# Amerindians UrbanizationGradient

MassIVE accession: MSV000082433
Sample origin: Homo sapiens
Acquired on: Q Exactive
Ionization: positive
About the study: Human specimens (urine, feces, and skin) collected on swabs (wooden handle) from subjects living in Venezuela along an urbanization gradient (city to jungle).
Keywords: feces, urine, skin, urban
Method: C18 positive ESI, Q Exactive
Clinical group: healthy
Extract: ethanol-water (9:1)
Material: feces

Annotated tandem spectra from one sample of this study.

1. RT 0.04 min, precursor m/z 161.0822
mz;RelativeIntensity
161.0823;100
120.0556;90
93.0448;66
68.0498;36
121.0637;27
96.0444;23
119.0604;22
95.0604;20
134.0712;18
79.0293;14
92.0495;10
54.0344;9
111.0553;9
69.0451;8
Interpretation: Composition C8H9N4+; not identified further.
Peaks: 161.0823: precursor | 134.0712: C7H8N3+ | 121.0637: C6H7N3+• | 120.0556: C6H6N3+ | 119.0604: C7H7N2+ | 95.0604: C5H7N2+ | 93.0448: C5H5N2+ | 92.0495: C6H6N+ | 79.0293: C4H3N2+ | 69.0451: C3H5N2+ | 68.0498: C4H6N+ | 54.0344: C3H4N+

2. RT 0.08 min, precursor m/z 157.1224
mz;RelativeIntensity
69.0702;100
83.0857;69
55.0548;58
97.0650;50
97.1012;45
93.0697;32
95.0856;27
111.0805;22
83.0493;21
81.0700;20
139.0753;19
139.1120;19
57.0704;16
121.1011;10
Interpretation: Likely formula C9H16O2 ([M+H]+, ion C9H17O2+).
Peaks: 139.1120: C9H15O+ | 111.0805: C7H11O+ | 97.1012: C7H13+ | 97.0650: C6H9O+ | 95.0856: C7H11+ | 93.0697: C7H9+ | 83.0857: C6H11+ | 83.0493: C5H7O+ | 81.0700: C6H9+ | 69.0702: C5H9+ | 57.0704: C4H9+ | 55.0548: C4H7+
Candidates for C9H16O2 [M+H]+, with the chance of each: Hept-trans-2-en-1-yl acetate, CCCCC=CCOC(C)=O: 0.07 | hex-2-en-1-yl propanoate, CCCC=CCOC(=O)CC: 0.06 | Delta-nonalactone, CCCCC1CCCC(=O)O1: 0.04 | Allyl hexanoate, C=CCOC(=O)CCCCC: 0.03 | not listed: 0.80

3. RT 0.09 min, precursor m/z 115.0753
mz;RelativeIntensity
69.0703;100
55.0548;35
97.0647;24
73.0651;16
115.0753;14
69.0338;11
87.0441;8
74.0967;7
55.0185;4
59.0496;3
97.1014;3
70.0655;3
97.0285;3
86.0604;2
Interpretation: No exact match. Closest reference: Mevalolactone, CC1(O)CCOC(=O)C1 ([M+H]+ 131.0703), shifted by -15.9949 (-O). That gives C6H10O2 ([M+H]+). Suggests one oxygen fewer (a deoxy form).
Peaks: 115.0753: precursor | 97.0647: C6H9O+ | 87.0441: C4H7O2+ | 73.0651: C4H9O+ | 69.0703: C5H9+ | 69.0338: C4H5O+ | 59.0496: C3H7O+ | 55.0548: C4H7+

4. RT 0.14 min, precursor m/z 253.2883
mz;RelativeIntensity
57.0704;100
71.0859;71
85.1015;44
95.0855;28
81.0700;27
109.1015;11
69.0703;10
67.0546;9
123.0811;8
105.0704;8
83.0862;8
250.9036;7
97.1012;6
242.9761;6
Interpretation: Composition C18H37+; not identified further.
Peaks: 97.1012: C7H13+ | 85.1015: C6H13+ | 83.0862: C6H11+ | 71.0859: C5H11+ | 69.0703: C5H9+ | 57.0704: C4H9+

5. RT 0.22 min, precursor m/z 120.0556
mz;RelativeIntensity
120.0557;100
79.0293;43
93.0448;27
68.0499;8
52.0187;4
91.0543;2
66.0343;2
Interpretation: Composition C6H6N3+; not identified further.
Peaks: 120.0557: precursor | 93.0448: C5H5N2+ | 79.0293: C4H3N2+ | 66.0343: C4H4N+ | 52.0187: C3H2N+

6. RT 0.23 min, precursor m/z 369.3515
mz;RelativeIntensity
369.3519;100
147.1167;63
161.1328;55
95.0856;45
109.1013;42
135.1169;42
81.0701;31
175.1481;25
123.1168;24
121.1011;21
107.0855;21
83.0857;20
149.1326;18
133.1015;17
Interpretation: Composition C27H45+; not identified further.
Peaks: 369.3519: precursor | 175.1481: C13H19+ | 161.1328: C12H17+ | 149.1326: C11H17+ | 147.1167: C11H15+ | 135.1169: C10H15+ | 133.1015: C10H13+ | 123.1168: C9H15+ | 109.1013: C8H13+ | 107.0855: C8H11+ | 95.0856: C7H11+ | 83.0857: C6H11+ | 81.0701: C6H9+

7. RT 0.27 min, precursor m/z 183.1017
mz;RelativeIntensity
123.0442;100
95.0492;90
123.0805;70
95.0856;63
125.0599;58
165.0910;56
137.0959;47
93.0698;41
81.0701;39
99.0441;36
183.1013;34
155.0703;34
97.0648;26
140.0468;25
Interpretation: Composition C10H15O3+; not identified further.
Peaks: 183.1013: precursor | 165.0910: C10H13O2+ | 155.0703: C8H11O3+ | 140.0468: C7H8O3+• | 137.0959: C9H13O+ | 125.0599: C7H9O2+ | 123.0805: C8H11O+ | 123.0442: C7H7O2+ | 99.0441: C5H7O2+ | 97.0648: C6H9O+ | 95.0856: C7H11+ | 95.0492: C6H7O+ | 93.0698: C7H9+ | 81.0701: C6H9+

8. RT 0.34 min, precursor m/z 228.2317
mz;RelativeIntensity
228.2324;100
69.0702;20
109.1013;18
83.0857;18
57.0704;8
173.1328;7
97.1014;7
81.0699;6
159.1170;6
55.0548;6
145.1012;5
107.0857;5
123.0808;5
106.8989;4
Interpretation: Composition C14H30NO+; not identified further.
Peaks: 228.2324: precursor | 109.1013: C8H13+ | 107.0857: C8H11+ | 97.1014: C7H13+ | 83.0857: C6H11+ | 81.0699: C6H9+ | 69.0702: C5H9+ | 57.0704: C4H9+ | 55.0548: C4H7+

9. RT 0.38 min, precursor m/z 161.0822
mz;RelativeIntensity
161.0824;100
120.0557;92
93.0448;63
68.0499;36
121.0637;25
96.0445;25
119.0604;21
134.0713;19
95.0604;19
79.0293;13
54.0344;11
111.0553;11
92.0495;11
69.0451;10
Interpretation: Composition C8H9N4+; not identified further.
Peaks: 161.0824: precursor | 134.0713: C7H8N3+ | 121.0637: C6H7N3+• | 120.0557: C6H6N3+ | 119.0604: C7H7N2+ | 95.0604: C5H7N2+ | 93.0448: C5H5N2+ | 92.0495: C6H6N+ | 79.0293: C4H3N2+ | 69.0451: C3H5N2+ | 68.0499: C4H6N+ | 54.0344: C3H4N+

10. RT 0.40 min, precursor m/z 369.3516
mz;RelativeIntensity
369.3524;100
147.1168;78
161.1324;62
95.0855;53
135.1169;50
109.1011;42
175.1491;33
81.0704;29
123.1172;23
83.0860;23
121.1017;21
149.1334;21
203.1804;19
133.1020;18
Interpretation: Composition C27H45+; not identified further.
Peaks: 369.3524: precursor | 203.1804: C15H23+ | 175.1491: C13H19+ | 161.1324: C12H17+ | 149.1334: C11H17+ | 147.1168: C11H15+ | 135.1169: C10H15+ | 133.1020: C10H13+ | 123.1172: C9H15+ | 109.1011: C8H13+ | 95.0855: C7H11+ | 83.0860: C6H11+ | 81.0704: C6H9+

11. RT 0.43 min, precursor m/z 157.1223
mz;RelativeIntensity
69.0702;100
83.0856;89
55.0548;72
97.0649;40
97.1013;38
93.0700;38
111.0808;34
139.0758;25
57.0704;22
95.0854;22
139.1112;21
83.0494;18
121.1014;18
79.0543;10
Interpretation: Likely formula C9H16O2 ([M+H]+, ion C9H17O2+).
Peaks: 139.1112: C9H15O+ | 111.0808: C7H11O+ | 97.1013: C7H13+ | 97.0649: C6H9O+ | 95.0854: C7H11+ | 93.0700: C7H9+ | 83.0856: C6H11+ | 83.0494: C5H7O+ | 79.0543: C6H7+ | 69.0702: C5H9+ | 57.0704: C4H9+ | 55.0548: C4H7+
Candidates for C9H16O2 [M+H]+, with the chance of each: Hept-trans-2-en-1-yl acetate, CCCCC=CCOC(C)=O: 0.07 | hex-2-en-1-yl propanoate, CCCC=CCOC(=O)CC: 0.06 | Delta-nonalactone, CCCCC1CCCC(=O)O1: 0.04 | Allyl hexanoate, C=CCOC(=O)CCCCC: 0.03 | not listed: 0.80

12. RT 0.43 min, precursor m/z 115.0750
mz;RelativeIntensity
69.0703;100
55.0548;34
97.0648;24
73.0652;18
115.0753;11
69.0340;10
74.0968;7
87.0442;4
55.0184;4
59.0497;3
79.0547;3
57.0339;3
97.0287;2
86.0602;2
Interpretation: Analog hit: Mevalolactone | CC1(O)CCOC(=O)C1 | [M+H]+ | delta -15.9949 | -O. Formula C6H10O2, [M+H]+. Probably one oxygen fewer (a deoxy form); the site is not known. The formula is firmer than the structure.
Peaks: 115.0753: precursor | 97.0648: C6H9O+ | 87.0442: C4H7O2+ | 79.0547: C6H7+ | 73.0652: C4H9O+ | 69.0703: C5H9+ | 69.0340: C4H5O+ | 59.0497: C3H7O+ | 55.0548: C4H7+

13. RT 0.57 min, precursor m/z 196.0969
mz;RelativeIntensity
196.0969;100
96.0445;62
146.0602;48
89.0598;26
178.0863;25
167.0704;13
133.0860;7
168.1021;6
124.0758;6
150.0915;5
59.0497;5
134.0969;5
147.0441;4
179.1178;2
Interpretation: Likely formula C10H13NO3 ([M+H]+, ion C10H14NO3+).
Peaks: 196.0969: precursor | 178.0863: C10H12NO2+ | 168.1021: C9H14NO2+ | 167.0704: C9H11O3+ | 150.0915: C9H12NO+ | 147.0441: C9H7O2+ | 146.0602: C9H8NO+ | 134.0969: C9H12N+ | 124.0758: C7H10NO+ | 96.0445: C5H6NO+ | 89.0598: C4H9O2+ | 59.0497: C3H7O+

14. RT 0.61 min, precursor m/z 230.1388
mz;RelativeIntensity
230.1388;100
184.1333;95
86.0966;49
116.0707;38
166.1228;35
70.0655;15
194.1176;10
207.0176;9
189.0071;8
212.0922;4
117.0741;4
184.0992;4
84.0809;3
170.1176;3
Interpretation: Likely formula C11H19NO4 ([M+H]+, ion C11H20NO4+).
Peaks: 230.1388: precursor | 194.1176: C11H16NO2+ | 184.1333: C10H18NO2+ | 166.1228: C10H16NO+ | 116.0707: C5H10NO2+ | 86.0966: C5H12N+ | 70.0655: C4H8N+
Candidates for C11H19NO4 [M+H]+, with the chance of each: 1-(5-carboxypentyl)pyrrolidine-2-carboxylic acid, O=C(O)CCCCCN1CCCC1C(=O)O: 0.48 | CC(C)CC(C(=O)O)N1CCCC1C(=O)O: 0.04 | not listed: 0.48

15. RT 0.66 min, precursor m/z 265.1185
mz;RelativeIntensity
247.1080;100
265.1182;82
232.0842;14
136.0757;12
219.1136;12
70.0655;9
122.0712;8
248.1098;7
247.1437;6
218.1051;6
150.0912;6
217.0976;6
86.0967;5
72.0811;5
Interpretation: Likely formula C13H16N2O4 ([M+H]+, ion C13H17N2O4+).
Peaks: 265.1182: precursor | 247.1080: C13H15N2O3+ | 232.0842: C12H12N2O3+• | 219.1136: C12H15N2O2+ | 217.0976: C12H13N2O2+ | 150.0912: C9H12NO+ | 136.0757: C8H10NO+ | 86.0967: C5H12N+ | 72.0811: C4H10N+ | 70.0655: C4H8N+
Candidates for C13H16N2O4 [M+H]+, with the chance of each: CN1C(=O)C2CC3=CC=CC(O)C3N2C(=O)C1CO: 0.06 | Cc1c(CO)c2c(n1C)C(=O)C=C(NCCO)C2=O: 0.05 | not listed: 0.89

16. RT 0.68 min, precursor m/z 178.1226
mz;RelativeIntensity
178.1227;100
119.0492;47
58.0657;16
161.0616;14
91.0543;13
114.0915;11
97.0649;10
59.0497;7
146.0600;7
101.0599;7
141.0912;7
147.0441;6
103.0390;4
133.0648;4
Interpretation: Likely formula C11H15NO ([M+H]+, ion C11H16NO+).
Peaks: 178.1227: precursor | 133.0648: C9H9O+ | 119.0492: C8H7O+ | 114.0915: C6H12NO+ | 97.0649: C6H9O+ | 91.0543: C7H7+ | 59.0497: C3H7O+ | 58.0657: C3H8N+

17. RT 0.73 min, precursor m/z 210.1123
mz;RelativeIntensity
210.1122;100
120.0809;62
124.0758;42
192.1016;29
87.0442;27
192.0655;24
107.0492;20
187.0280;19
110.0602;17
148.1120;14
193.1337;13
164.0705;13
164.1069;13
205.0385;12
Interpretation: Likely formula C11H15NO3 ([M+H]+, ion C11H16NO3+).
Peaks: 210.1122: precursor | 192.1016: C11H14NO2+ | 164.1069: C10H14NO+ | 164.0705: C9H10NO2+ | 148.1120: C10H14N+ | 124.0758: C7H10NO+ | 120.0809: C8H10N+ | 110.0602: C6H8NO+ | 107.0492: C7H7O+ | 87.0442: C4H7O2+

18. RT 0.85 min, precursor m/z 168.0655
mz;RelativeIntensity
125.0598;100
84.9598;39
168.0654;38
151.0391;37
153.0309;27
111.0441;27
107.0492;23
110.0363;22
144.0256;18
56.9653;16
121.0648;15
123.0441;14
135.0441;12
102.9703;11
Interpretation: Composition C8H10NO3+; not identified further.
Peaks: 168.0654: precursor | 151.0391: C8H7O3+ | 125.0598: C7H9O2+ | 123.0441: C7H7O2+ | 111.0441: C6H7O2+ | 110.0363: C6H6O2+• | 107.0492: C7H7O+

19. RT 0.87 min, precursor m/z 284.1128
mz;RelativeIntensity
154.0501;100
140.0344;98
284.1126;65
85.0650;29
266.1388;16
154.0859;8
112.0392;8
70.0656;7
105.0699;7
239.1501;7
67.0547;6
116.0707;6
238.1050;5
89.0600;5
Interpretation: Tentative composition C13H18NO6+.
Peaks: 284.1126: precursor | 154.0859: C8H12NO2+ | 154.0501: C7H8NO3+ | 140.0344: C6H6NO3+ | 116.0707: C5H10NO2+ | 112.0392: C5H6NO2+ | 105.0699: C8H9+ | 89.0600: C4H9O2+ | 85.0650: C5H9O+ | 70.0656: C4H8N+ | 67.0547: C5H7+

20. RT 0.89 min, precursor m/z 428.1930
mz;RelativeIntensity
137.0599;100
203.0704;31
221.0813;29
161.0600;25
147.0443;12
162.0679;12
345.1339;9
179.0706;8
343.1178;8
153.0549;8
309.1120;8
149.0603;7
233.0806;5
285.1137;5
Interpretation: Likely formula C20H26O9 ([M+NH4]+, ion C20H30NO9+).
Peaks: 345.1339: C19H21O6+ | 343.1178: C19H19O6+ | 309.1120: C19H17O4+ | 285.1137: C17H17O4+ | 233.0806: C13H13O4+ | 221.0813: C12H13O4+ | 203.0704: C12H11O3+ | 179.0706: C10H11O3+ | 162.0679: C10H10O2+• | 161.0600: C10H9O2+ | 153.0549: C8H9O3+ | 149.0603: C9H9O2+ | 147.0443: C9H7O2+ | 137.0599: C8H9O2+
Candidates for C20H26O9 [M+NH4]+, with the chance of each: COc1cc(C(O)C(CO)Oc2ccc(C(O)C(O)CO)cc2OC)ccc1O: 0.49 | not listed: 0.51

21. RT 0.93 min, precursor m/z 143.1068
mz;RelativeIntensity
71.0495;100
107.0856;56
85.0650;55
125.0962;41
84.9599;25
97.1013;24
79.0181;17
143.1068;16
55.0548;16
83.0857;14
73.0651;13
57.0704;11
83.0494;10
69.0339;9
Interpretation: Likely formula C8H14O2 ([M+H]+, ion C8H15O2+).
Peaks: 143.1068: precursor | 125.0962: C8H13O+ | 107.0856: C8H11+ | 97.1013: C7H13+ | 85.0650: C5H9O+ | 83.0857: C6H11+ | 83.0494: C5H7O+ | 73.0651: C4H9O+ | 71.0495: C4H7O+ | 69.0339: C4H5O+ | 57.0704: C4H9+ | 55.0548: C4H7+

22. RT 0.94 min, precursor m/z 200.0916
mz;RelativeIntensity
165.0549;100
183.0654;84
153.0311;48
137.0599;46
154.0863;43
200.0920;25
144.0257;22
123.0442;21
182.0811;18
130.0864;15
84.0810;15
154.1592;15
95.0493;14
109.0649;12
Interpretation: Composition C9H14NO4+; not identified further.
Peaks: 200.0920: precursor | 183.0654: C9H11O4+ | 182.0811: C9H12NO3+ | 165.0549: C9H9O3+ | 154.0863: C8H12NO2+ | 137.0599: C8H9O2+ | 130.0864: C6H12NO2+ | 123.0442: C7H7O2+ | 109.0649: C7H9O+ | 95.0493: C6H7O+ | 84.0810: C5H10N+

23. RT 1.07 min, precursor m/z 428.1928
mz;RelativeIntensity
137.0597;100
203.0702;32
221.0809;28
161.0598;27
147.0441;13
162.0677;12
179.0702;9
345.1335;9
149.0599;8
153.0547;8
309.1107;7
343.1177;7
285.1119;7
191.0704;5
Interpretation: Likely formula C20H26O9 ([M+NH4]+, ion C20H30NO9+).
Peaks: 345.1335: C19H21O6+ | 343.1177: C19H19O6+ | 309.1107: C19H17O4+ | 285.1119: C17H17O4+ | 221.0809: C12H13O4+ | 203.0702: C12H11O3+ | 191.0704: C11H11O3+ | 179.0702: C10H11O3+ | 162.0677: C10H10O2+• | 161.0598: C10H9O2+ | 153.0547: C8H9O3+ | 149.0599: C9H9O2+ | 147.0441: C9H7O2+ | 137.0597: C8H9O2+
Candidates for C20H26O9 [M+NH4]+, with the chance of each: COc1cc(C(O)C(CO)Oc2ccc(C(O)C(O)CO)cc2OC)ccc1O: 0.49 | not listed: 0.51

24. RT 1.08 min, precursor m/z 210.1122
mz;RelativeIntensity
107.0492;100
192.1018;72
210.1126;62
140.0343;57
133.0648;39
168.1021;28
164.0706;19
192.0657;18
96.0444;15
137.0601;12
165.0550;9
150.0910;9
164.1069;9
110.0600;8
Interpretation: Composition C11H16NO3+; not identified further.
Peaks: 210.1126: precursor | 192.1018: C11H14NO2+ | 168.1021: C9H14NO2+ | 165.0550: C9H9O3+ | 164.1069: C10H14NO+ | 164.0706: C9H10NO2+ | 150.0910: C9H12NO+ | 140.0343: C6H6NO3+ | 137.0601: C8H9O2+ | 133.0648: C9H9O+ | 110.0600: C6H8NO+ | 107.0492: C7H7O+ | 96.0444: C5H6NO+

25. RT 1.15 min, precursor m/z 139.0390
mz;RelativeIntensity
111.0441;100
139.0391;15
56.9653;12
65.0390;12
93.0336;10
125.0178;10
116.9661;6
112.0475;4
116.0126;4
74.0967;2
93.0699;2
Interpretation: Likely formula C7H6O3 ([M+H]+, ion C7H7O3+).
Peaks: 139.0391: precursor | 111.0441: C6H7O2+ | 93.0336: C6H5O+ | 65.0390: C5H5+
Candidates for C7H6O3 [M+H]+, with the chance of each: 3,4-Dihydroxybenzaldehyde, O=Cc1ccc(O)c(O)c1: 0.18 | 3,5-Dihydroxybenzaldehyde, O=Cc1cc(O)cc(O)c1: 0.07 | 2,3-Dihydroxybenzaldehyde, O=Cc1cccc(O)c1O: 0.05 | 2,5-Dihydroxybenzaldehyde, O=Cc1cc(O)ccc1O: 0.03 | not listed: 0.67

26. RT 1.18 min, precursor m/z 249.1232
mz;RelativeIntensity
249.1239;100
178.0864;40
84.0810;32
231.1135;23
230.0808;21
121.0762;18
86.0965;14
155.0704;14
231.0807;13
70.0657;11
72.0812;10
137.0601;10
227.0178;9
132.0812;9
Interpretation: Tentative composition C13H17N2O3+.
Peaks: 249.1239: precursor | 231.1135: C13H15N2O2+ | 178.0864: C10H12NO2+ | 155.0704: C8H11O3+ | 137.0601: C8H9O2+ | 132.0812: C9H10N+ | 121.0762: C7H9N2+ | 86.0965: C5H12N+ | 84.0810: C5H10N+ | 72.0812: C4H10N+ | 70.0657: C4H8N+

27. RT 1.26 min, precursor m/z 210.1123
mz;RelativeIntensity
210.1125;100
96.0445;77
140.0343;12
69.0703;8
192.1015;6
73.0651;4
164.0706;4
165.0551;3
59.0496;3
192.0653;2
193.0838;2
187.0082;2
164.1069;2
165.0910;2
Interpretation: Tentative composition C11H16NO3+.
Peaks: 210.1125: precursor | 192.1015: C11H14NO2+ | 164.0706: C9H10NO2+ | 140.0343: C6H6NO3+ | 96.0445: C5H6NO+ | 73.0651: C4H9O+ | 69.0703: C5H9+
Candidates for C11H15NO3 [M+H]+, with the chance of each: 6-(4-oxo-1-pyridinyl)hexanoic acid, O=C(O)CCCCCn1ccc(=O)cc1: 0.11 | 6-pyridin-3-yloxyhexanoic acid, O=C(O)CCCCCOc1cccnc1: 0.05 | not listed: 0.84

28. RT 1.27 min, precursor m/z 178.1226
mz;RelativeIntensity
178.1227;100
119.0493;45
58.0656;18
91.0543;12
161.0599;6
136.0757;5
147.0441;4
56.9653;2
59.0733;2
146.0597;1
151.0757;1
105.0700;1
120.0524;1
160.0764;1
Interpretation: Composition C11H16NO+; not identified further.
Peaks: 178.1227: precursor | 136.0757: C8H10NO+ | 119.0493: C8H7O+ | 91.0543: C7H7+ | 58.0656: C3H8N+
Candidates for C11H16NO [M]+, with the chance of each: (3-formylphenyl)methyl-trimethylazanium, C[N+](C)(C)Cc1cccc(C=O)c1: 0.30 | (2-formylphenyl)methyl-trimethylazanium, C[N+](C)(C)Cc1ccccc1C=O: 0.27 | trimethyl(phenacyl)azanium, C[N+](C)(C)CC(=O)c1ccccc1: 0.16 | (4-formylphenyl)methyl-trimethylazanium, C[N+](C)(C)Cc1ccc(C=O)cc1: 0.04 | not listed: 0.23

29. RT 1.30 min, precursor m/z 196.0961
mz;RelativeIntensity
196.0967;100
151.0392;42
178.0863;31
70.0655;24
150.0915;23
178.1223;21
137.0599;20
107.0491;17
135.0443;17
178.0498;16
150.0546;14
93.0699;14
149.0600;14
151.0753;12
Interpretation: Likely formula C10H13NO3 ([M+H]+, ion C10H14NO3+).
Peaks: 196.0967: precursor | 178.0863: C10H12NO2+ | 151.0753: C9H11O2+ | 151.0392: C8H7O3+ | 150.0915: C9H12NO+ | 150.0546: C8H8NO2+ | 149.0600: C9H9O2+ | 137.0599: C8H9O2+ | 135.0443: C8H7O2+ | 107.0491: C7H7O+ | 93.0699: C7H9+ | 70.0655: C4H8N+
Candidates for C10H13NO3 [M+H]+, with the chance of each: Metyrosine, CC(N)(Cc1ccc(O)cc1)C(=O)O: 0.19 | N-Acetyldopamine, CC(=O)NCCc1ccc(O)c(O)c1: 0.05 | not listed: 0.76

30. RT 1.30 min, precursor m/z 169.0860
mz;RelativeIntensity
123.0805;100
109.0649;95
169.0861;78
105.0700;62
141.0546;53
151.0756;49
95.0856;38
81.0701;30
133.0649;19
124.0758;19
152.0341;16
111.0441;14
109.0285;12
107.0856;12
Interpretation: Composition C9H13O3+; not identified further.
Peaks: 169.0861: precursor | 151.0756: C9H11O2+ | 141.0546: C7H9O3+ | 133.0649: C9H9O+ | 123.0805: C8H11O+ | 111.0441: C6H7O2+ | 109.0649: C7H9O+ | 109.0285: C6H5O2+ | 107.0856: C8H11+ | 105.0700: C8H9+ | 95.0856: C7H11+ | 81.0701: C6H9+

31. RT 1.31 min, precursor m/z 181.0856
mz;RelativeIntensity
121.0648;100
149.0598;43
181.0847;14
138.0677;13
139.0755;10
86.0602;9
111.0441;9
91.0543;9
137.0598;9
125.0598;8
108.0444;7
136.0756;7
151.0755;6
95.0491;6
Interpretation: Likely formula C10H12O3 ([M+H]+, ion C10H13O3+).
Peaks: 181.0847: precursor | 151.0755: C9H11O2+ | 149.0598: C9H9O2+ | 139.0755: C8H11O2+ | 138.0677: C8H10O2+• | 137.0598: C8H9O2+ | 125.0598: C7H9O2+ | 121.0648: C8H9O+ | 111.0441: C6H7O2+ | 95.0491: C6H7O+ | 91.0543: C7H7+

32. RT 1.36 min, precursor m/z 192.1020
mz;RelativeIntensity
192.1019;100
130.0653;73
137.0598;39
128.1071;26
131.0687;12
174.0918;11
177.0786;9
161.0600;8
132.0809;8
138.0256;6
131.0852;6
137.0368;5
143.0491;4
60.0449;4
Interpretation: Composition C11H14NO2+; not identified further.
Peaks: 192.1019: precursor | 177.0786: C10H11NO2+• | 174.0918: C11H12NO+ | 161.0600: C10H9O2+ | 143.0491: C10H7O+ | 137.0598: C8H9O2+ | 132.0809: C9H10N+ | 131.0852: C10H11+ | 130.0653: C9H8N+ | 60.0449: C2H6NO+

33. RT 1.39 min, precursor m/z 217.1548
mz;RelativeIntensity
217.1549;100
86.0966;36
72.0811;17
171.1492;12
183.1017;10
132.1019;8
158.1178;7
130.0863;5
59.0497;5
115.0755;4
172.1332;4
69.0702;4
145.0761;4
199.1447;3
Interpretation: Likely formula C10H20N2O3 ([M+H]+, ion C10H21N2O3+). Likely class: Carboxylic acids and derivatives.
Peaks: 217.1549: precursor | 199.1447: C10H19N2O2+ | 172.1332: C9H18NO2+ | 171.1492: C9H19N2O+ | 158.1178: C8H16NO2+ | 132.1019: C6H14NO2+ | 130.0863: C6H12NO2+ | 115.0755: C6H11O2+ | 86.0966: C5H12N+ | 72.0811: C4H10N+ | 69.0702: C5H9+ | 59.0497: C3H7O+
